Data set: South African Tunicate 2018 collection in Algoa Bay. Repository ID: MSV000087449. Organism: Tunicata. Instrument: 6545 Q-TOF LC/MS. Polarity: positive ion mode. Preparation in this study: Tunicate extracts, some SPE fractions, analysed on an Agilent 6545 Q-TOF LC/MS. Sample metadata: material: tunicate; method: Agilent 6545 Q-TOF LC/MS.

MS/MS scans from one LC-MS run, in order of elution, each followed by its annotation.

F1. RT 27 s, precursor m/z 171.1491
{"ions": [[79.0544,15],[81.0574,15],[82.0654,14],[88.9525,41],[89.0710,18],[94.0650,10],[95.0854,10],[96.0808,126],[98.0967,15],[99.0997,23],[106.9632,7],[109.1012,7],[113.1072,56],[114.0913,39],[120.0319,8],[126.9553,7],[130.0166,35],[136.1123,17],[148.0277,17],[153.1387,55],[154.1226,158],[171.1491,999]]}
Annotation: Ion C9H19N2O+, likely [M+H]+ of C9H18N2O; structure open.
Assigned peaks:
  79.0544 C6H7+ (loss of C3H12N2O)
  82.0654 C5H8N+ (loss of C4H11NO)
  89.0710 C3H9N2O+ (loss of C6H10)
  94.0650 C6H8N+ (loss of C3H11NO)
  95.0854 C7H11+ (loss of C2H8N2O)
  96.0808 C6H10N+ (loss of C3H9NO)
  98.0967 C6H12N+ (loss of C3H7NO)
  109.1012 C8H13+ (loss of CH6N2O)
  113.1072 C6H13N2+ (loss of C3H6O)
  114.0913 C6H12NO+ (loss of C3H7N)
  136.1123 C9H14N+ (loss of H2O + NH3)
  153.1387 C9H17N2+ (loss of H2O)
  154.1226 C9H16NO+ (loss of NH3)
  171.1491 C9H19N2O+ (precursor)

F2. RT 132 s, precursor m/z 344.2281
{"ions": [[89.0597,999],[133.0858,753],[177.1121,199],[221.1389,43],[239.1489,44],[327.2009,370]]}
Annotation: Best structure, with high confidence: heptaethylene glycol, OCCOCCOCCOCCOCCOCCOCCO (C14H30O8, [M+NH4]+).
Candidates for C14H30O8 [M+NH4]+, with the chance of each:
  heptaethylene glycol, OCCOCCOCCOCCOCCOCCOCCO 0.96
  something else 0.04
Assigned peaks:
  89.0597 C4H9O2+ from *CCOCCO
  133.0858 C6H13O3+ from *CCOCCOCCO
  177.1121 C8H17O4+ from *CCOCCOCCOCCO
  239.1489 C10H23O6+ from *OCCOCCOCCOCCOCCO
  327.2009 C14H31O8+ (loss of NH3)

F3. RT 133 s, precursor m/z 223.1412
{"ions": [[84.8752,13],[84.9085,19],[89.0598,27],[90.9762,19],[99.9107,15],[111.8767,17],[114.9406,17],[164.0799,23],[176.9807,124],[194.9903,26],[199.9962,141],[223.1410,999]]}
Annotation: Unassigned.

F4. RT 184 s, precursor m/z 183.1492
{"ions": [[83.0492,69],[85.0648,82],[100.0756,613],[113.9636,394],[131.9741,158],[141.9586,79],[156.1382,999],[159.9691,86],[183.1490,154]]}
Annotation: Ion C10H19N2O+, likely [M+H]+ of C10H18N2O; structure open.
Assigned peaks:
  83.0492 C5H7O+ (loss of C5H12N2)
  85.0648 C5H9O+ (loss of C5H10N2)
  100.0756 C5H10NO+ (loss of C5H9N)
  156.1382 C9H18NO+ (loss of HCN)
  183.1490 C10H19N2O+ (precursor)

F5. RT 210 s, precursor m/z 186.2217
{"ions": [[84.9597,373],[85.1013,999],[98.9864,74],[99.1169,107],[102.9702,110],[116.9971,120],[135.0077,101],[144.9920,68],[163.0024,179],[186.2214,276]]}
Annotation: The ion is C12H28N+. Class: Organonitrogen compounds.
Assigned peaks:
  85.1013 C6H13+ (loss of C6H15N)
  99.1169 C7H15+ (loss of C5H13N)
  186.2214 C12H28N+ (precursor)

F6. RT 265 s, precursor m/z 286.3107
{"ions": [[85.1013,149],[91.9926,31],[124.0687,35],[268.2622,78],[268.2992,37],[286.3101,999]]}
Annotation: The ion is C18H40NO+.
Assigned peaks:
  85.1013 C6H13+
  268.2992 C18H38N+ (loss of H2O)
  286.3101 C18H40NO+ (precursor)

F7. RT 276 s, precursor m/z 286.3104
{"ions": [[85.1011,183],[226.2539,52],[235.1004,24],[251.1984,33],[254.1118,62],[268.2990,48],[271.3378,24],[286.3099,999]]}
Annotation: The ion is C18H40NO+.
Candidates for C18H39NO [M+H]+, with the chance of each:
  4-(tetradecylamino)butan-2-ol, CCCCCCCCCCCCCCNCCC(C)O 0.20
  something else 0.80
Assigned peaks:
  85.1011 C6H13+
  268.2990 C18H38N+ (loss of H2O)
  286.3099 C18H40NO+ (precursor)

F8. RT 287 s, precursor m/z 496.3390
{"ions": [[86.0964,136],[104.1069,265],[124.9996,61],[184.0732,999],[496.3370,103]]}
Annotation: [M+H]+ of LPC 16:0, C24H50NO7P (rule-based lipid annotation). The spectrum gives chain length, not branching or attachment site.
Assigned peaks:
  86.0964 C5H12N+
  104.1069 C5H14NO+
  124.9996 C2H6O4P+
  496.3370 C24H51NO7P+ (precursor)

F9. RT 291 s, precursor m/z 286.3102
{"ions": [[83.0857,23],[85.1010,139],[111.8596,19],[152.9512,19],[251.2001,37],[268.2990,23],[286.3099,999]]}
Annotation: Ion C18H40NO+, likely [M+H]+ of C18H39NO; structure open.
Assigned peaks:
  83.0857 C6H11+
  85.1010 C6H13+
  268.2990 C18H38N+ (loss of H2O)
  286.3099 C18H40NO+ (precursor)

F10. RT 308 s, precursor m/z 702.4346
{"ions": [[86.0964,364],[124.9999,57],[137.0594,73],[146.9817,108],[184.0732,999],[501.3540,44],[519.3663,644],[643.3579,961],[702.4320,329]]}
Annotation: The ion is C34H66NNaO10P+.
Assigned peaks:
  86.0964 C5H12N+
  137.0594 C8H9O2+
  146.9817 C2H5NaO4P+
  643.3579 C31H57NaO10P+ (loss of C3H9N)
  702.4320 C34H66NNaO10P+ (precursor)

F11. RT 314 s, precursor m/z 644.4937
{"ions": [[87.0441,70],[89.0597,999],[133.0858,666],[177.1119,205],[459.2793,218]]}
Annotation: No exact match. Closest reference: Polidocanol, CCCCCCCCCCCCOCCOCCOCCOCCOCCOCCOCCOCCOCCO ([M+NH4]+ 600.4681), shifted by +44.0262 (+C2H4O). 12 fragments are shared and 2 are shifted. So [M+NH4]+ of C32H66O11. The formula is firmer than the structure.
Assigned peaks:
  87.0441 C4H7O2+
  89.0597 C4H9O2+
  133.0858 C6H13O3+
  177.1119 C8H17O4+
  459.2793 C20H43O11+ (loss of C12H27N)

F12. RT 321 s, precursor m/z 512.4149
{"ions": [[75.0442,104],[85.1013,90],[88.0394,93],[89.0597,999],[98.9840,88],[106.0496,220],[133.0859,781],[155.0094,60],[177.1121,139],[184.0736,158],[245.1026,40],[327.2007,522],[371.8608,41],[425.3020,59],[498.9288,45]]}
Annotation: The ion is C26H58NO8+.
Assigned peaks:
  75.0442 C3H7O2+
  85.1013 C6H13+
  89.0597 C4H9O2+
  133.0859 C6H13O3+
  177.1121 C8H17O4+
  327.2007 C14H31O8+ (loss of C12H27N)

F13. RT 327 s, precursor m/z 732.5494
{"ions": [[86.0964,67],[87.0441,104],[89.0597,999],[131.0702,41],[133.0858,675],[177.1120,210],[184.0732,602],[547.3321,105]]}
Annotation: [M+H]+ of PC 32:1, C40H78NO8P (rule-based lipid annotation). Only the total of carbons and double bonds is known.
Assigned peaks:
  86.0964 C5H12N+
  87.0441 C4H7O2+
  131.0702 C6H11O3+

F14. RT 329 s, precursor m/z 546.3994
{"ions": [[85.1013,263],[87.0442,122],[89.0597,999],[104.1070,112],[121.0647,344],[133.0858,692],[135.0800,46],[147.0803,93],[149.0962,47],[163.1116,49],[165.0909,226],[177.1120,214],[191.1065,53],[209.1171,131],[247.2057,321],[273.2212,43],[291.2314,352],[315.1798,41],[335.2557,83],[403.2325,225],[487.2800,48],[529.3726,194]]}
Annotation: The ion is C29H56NO8+.
Assigned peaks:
  85.1013 C6H13+
  87.0442 C4H7O2+
  121.0647 C8H9O+
  135.0800 C9H11O+
  147.0803 C10H11O+
  149.0962 C10H13O+
  163.1116 C11H15O+
  165.0909 C10H13O2+
  191.1065 C12H15O2+
  209.1171 C12H17O3+
  247.2057 C17H27O+
  273.2212 C19H29O+
  291.2314 C19H31O2+
  315.1798 C16H27O6+
  403.2325 C20H35O8+ (loss of C9H21N)
  529.3726 C29H53O8+ (loss of NH3)

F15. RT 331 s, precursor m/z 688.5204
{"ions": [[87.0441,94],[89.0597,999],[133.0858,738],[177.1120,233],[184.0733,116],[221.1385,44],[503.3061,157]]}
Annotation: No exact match. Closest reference: Polidocanol, CCCCCCCCCCCCOCCOCCOCCOCCOCCOCCOCCOCCOCCO ([M+NH4]+ 600.4681), shifted by +88.0524 (+C4H8O2). 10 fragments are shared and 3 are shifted. That gives C34H70O12 ([M+NH4]+). The scaffold is a hypothesis.
Assigned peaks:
  87.0441 C4H7O2+
  89.0597 C4H9O2+
  133.0858 C6H13O3+
  177.1120 C8H17O4+
  221.1385 C10H21O5+
  503.3061 C22H47O12+ (loss of C12H27N)

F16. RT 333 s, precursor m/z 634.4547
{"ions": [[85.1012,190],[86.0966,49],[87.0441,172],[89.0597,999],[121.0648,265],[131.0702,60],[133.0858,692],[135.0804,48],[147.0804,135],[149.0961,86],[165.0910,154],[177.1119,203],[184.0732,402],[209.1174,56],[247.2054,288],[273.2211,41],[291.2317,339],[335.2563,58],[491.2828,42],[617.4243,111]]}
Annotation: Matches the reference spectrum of Nonoxynol-9. Formula C33H60O10, ion [M+NH4]+, structure CCCCCCCCCc1ccc(OCCOCCOCCOCCOCCOCCOCCOCCOCCO)cc1.
Assigned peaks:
  85.1012 C6H13+ from *CCCCCC
  87.0441 C4H7O2+
  89.0597 C4H9O2+ from *CCOCCO
  121.0648 C8H9O+
  131.0702 C6H11O3+
  133.0858 C6H13O3+ from *CCOCCOCCO
  135.0804 C9H11O+
  147.0804 C10H11O+
  149.0961 C10H13O+
  165.0910 C10H13O2+
  177.1119 C8H17O4+ from *CCOCCOCCOCCO
  209.1174 C12H17O3+
  247.2054 C17H27O+ from *CCOc1ccc(CCCCCCCCC)cc1
  273.2211 C19H29O+
  291.2317 C19H31O2+ from *CCOCCOc1ccc(CCCCCCCCC)cc1
  335.2563 C21H35O3+ from *CCOCCOCCOc1ccc(CCCCCCCCC)cc1
  491.2828 C24H43O10+ from *c1ccc(OCCOCCOCCOCCOCCOCCOCCOCCOCCO)cc1
  617.4243 C33H61O10+ (loss of NH3)

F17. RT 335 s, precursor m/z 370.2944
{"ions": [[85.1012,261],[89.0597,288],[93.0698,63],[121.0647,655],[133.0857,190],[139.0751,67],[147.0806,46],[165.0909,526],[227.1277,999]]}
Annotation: Ion C21H40NO4+, likely [M+NH4]+ of C21H36O4; structure open. Class: Phenol ethers.
Candidates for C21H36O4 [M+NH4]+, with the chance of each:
  CCCCCCC(C)(C)c1ccc(OCCOCCOCCO)cc1 0.29
  something else 0.71
Assigned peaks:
  85.1012 C6H13+
  93.0698 C7H9+
  121.0647 C8H9O+
  139.0751 C8H11O2+
  147.0806 C10H11O+
  165.0909 C10H13O2+
  227.1277 C12H19O4+ (loss of C9H21N)

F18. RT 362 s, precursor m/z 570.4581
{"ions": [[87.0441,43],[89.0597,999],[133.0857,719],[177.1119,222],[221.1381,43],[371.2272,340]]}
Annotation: Ion C29H64NO9+, likely [M+NH4]+ of C29H60O9; structure open.
Candidates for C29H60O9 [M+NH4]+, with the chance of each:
  CCCCCCCCCCCC(C)OCCOCCOCCOCCOCCOCCOCCOCCO 0.26
  CCCCCCCCCCCCCOCCOCCOCCOCCOCCOCCOCCOCCO 0.14
  CCCCCCCCCCC(CC)OCCOCCOCCOCCOCCOCCOCCOCCO (in silico) 0.04
  CCCCCCC(CCCCCC)OCCOCCOCCOCCOCCOCCOCCOCCO (in silico) 0.03
  something else 0.53
Assigned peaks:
  87.0441 C4H7O2+
  89.0597 C4H9O2+
  133.0857 C6H13O3+
  177.1119 C8H17O4+
  221.1381 C10H21O5+
  371.2272 C16H35O9+ (loss of C13H29N)

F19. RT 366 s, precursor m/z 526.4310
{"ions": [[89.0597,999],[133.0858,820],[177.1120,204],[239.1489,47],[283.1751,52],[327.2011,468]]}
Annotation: Ion C27H60NO8+, likely [M+NH4]+ of C27H56O8; structure open.
Candidates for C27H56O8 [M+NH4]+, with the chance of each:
  CCCCCCCCCCCCCOCCOCCOCCOCCOCCOCCOCCO 0.19
  CCCCCCCCCCCC(C)OCCOCCOCCOCCOCCOCCOCCO (in silico) 0.10
  something else 0.71
Assigned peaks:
  239.1489 C10H23O6+
  283.1751 C12H27O7+
  327.2011 C14H31O8+ (loss of C13H29N)

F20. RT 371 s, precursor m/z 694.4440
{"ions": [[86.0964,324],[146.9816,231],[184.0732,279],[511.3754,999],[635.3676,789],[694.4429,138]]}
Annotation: Ion C36H66NNaO8P+, likely [M+Na]+ of C36H66NO8P; structure open. Class: Glycerophospholipids.
Assigned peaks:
  86.0964 C5H12N+
  146.9816 C2H5NaO4P+
  635.3676 C33H57NaO8P+ (loss of C3H9N)
  694.4429 C36H66NNaO8P+ (precursor)

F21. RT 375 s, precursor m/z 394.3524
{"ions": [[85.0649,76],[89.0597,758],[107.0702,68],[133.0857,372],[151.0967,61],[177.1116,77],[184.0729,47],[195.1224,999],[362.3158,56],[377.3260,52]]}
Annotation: Ion C21H48NO5+, likely [M+NH4]+ of C21H44O5; structure open. Class: Organooxygen compounds.
Candidates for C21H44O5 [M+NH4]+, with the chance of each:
  2-[2-[2-(2-tridecoxyethoxy)ethoxy]ethoxy]ethanol, CCCCCCCCCCCCCOCCOCCOCCOCCO 0.13
  2-[2-[2-(2-tridecan-7-yloxyethoxy)ethoxy]ethoxy]ethanol, CCCCCCC(CCCCCC)OCCOCCOCCOCCO 0.06
  CCCCCCCCCCCC(C)OCCOCCOCCOCCO (in silico) 0.04
  something else 0.77
Assigned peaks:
  85.0649 C5H9O+
  107.0702 C4H11O3+
  151.0967 C6H15O4+
  195.1224 C8H19O5+ (loss of C13H29N)
  377.3260 C21H45O5+ (loss of NH3)

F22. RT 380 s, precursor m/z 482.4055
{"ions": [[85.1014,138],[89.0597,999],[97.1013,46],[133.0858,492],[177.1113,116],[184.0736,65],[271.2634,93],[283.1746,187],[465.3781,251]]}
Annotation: Ion C25H56NO7+, likely [M+NH4]+ of C25H52O7; structure open.
Candidates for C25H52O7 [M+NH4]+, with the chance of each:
  CCCCCCCCCCCCCOCCOCCOCCOCCOCCOCCO 0.30
  CC(C)CCCCCCCCCCOCCOCCOCCOCCOCCOCCO 0.09
  something else 0.61
Assigned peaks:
  85.1014 C6H13+
  97.1013 C7H13+
  283.1746 C12H27O7+ (loss of C13H29N)
  465.3781 C25H53O7+ (loss of NH3)

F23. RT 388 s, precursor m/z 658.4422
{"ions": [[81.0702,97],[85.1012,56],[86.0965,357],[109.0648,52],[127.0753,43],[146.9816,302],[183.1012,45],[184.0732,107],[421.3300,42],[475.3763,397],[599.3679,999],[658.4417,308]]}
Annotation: Ion C33H66NNaO8P+, likely [M+Na]+ of C33H66NO8P; structure open.
Assigned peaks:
  81.0702 C6H9+
  85.1012 C6H13+
  86.0965 C5H12N+
  109.0648 C7H9O+
  127.0753 C7H11O2+
  146.9816 C2H5NaO4P+
  183.1012 C10H15O3+
  599.3679 C30H57NaO8P+ (loss of C3H9N)
  658.4417 C33H66NNaO8P+ (precursor)

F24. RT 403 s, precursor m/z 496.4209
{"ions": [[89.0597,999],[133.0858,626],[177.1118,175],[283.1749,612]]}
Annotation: Ion C26H58NO7+, likely [M+NH4]+ of C26H54O7; structure open. Class: Organooxygen compounds.
Candidates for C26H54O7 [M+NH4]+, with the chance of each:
  3,6,9,12,15,18-Hexaoxadotriacontan-1-ol, CCCCCCCCCCCCCCOCCOCCOCCOCCOCCOCCO 0.30
  CCCCCCCCCCCCC(C)OCCOCCOCCOCCOCCOCCO (in silico) 0.07
  something else 0.63
Assigned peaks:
  283.1749 C12H27O7+

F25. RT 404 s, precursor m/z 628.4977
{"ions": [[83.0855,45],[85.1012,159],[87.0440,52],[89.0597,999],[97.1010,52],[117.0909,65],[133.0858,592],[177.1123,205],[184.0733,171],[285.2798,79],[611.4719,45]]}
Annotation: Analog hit: Polidocanol | CCCCCCCCCCCCOCCOCCOCCOCCOCCOCCOCCOCCOCCO | [M+NH4]+ | delta +28.0313 | +C2H4. (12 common, 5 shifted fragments) Formula C32H66O10, [M+NH4]+. Suggests C2H4 more (chain two carbons longer, or two methyls). The link is tentative.
Assigned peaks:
  83.0855 C6H11+
  85.1012 C6H13+
  87.0440 C4H7O2+
  89.0597 C4H9O2+
  97.1010 C7H13+
  117.0909 C6H13O2+
  133.0858 C6H13O3+
  177.1123 C8H17O4+
  285.2798 C18H37O2+
  611.4719 C32H67O10+ (loss of NH3)
